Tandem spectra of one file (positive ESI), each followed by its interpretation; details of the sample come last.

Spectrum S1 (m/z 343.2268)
57.0704 : 23 (C4H9+) / 80.9480 : 3 / 81.0701 : 4 (C6H9+) / 89.0597 : 5 / 109.0649 : 13 (C7H9O+) / 203.1065 : 6 (C13H15O2+) / 287.1636 : 3 (C18H23O3+ (loss of C4H8)) / 315.2316 : 47 (C21H31O2+ (loss of CO)) / 316.2349 : 6 / 343.2271 : 100 (precursor)
Which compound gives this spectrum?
Composition C22H31O3+; not identified further. (p = 0.99). RT = 5.0 min

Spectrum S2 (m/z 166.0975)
83.0605 : 11 (C4H7N2+ (loss of C4H5NO)) / 84.9598 : 28 / 102.9705 : 6 / 107.0603 : 9 (C6H7N2+ (loss of C2H5NO)) / 124.0870 : 100 (C6H10N3+ (loss of C2H2O)) / 125.0710 : 10 (C6H9N2O+ (loss of C2H3N)) / 125.0821 : 12 / 148.0868 : 16 (C8H10N3+ (loss of H2O)) / 149.0716 : 5 (C8H9N2O+ (loss of NH3)) / 166.0974 : 49 (precursor)
Identity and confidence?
Composition C8H12N3O+; not identified further. (p = 0.96). RT = 5.2 min

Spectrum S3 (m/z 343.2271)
57.0703 : 24 (C4H9+) / 80.9479 : 9 / 81.0700 : 6 (C6H9+) / 89.0596 : 9 / 109.0649 : 11 (C7H9O+) / 133.0857 : 6 / 203.1069 : 8 (C13H15O2+) / 315.2314 : 44 (C21H31O2+ (loss of CO)) / 316.2353 : 4 / 343.2271 : 100 (precursor)
Best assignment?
Composition C22H31O3+; not identified further. May be an in-source fragment. (p = 0.99). RT = 5.2 min

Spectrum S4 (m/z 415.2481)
57.0703 : 25 (C4H9+) / 80.9480 : 6 / 89.0597 : 9 / 164.1073 : 6 / 299.1628 : 13 (C19H23O3+) / 327.1588 : 100 (C20H23O4+ (loss of C5H12O)) / 328.1630 : 11 / 355.2278 : 9 (C23H31O3+ (loss of C2H4O2)) / 383.2215 : 37 (C24H31O4+ (loss of CH4O)) / 384.2254 : 5
What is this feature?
C25H35O5+; most likely C25H34O5 as [M+H]+. No structure assigned. (p = 0.92). RT = 5.3 min

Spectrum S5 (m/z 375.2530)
57.0703 : 53 (C4H9+) / 80.9479 : 29 / 82.9450 : 5 / 127.0752 : 37 (C7H11O2+) / 137.0600 : 22 (C8H9O2+) / 171.1380 : 100 (C10H19O2+) / 193.1229 : 31 (C12H17O2+) / 259.1686 : 12 (C17H23O2+) / 273.1841 : 16 (C18H25O2+) / 343.2267 : 37 (C22H31O3+ (loss of CH4O))
Identity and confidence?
Best ion formula, uncertain: C23H35O4+. (p = 0.80). RT = 5.5 min

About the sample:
Source given for the study: environmental samples
Acquired on: Q Exactive
Study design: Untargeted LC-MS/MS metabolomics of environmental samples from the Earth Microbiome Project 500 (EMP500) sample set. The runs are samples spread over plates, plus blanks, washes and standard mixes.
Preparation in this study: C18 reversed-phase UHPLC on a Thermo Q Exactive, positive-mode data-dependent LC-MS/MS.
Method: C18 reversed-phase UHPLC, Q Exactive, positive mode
Data set: EMP 500 Metabolomics
MassIVE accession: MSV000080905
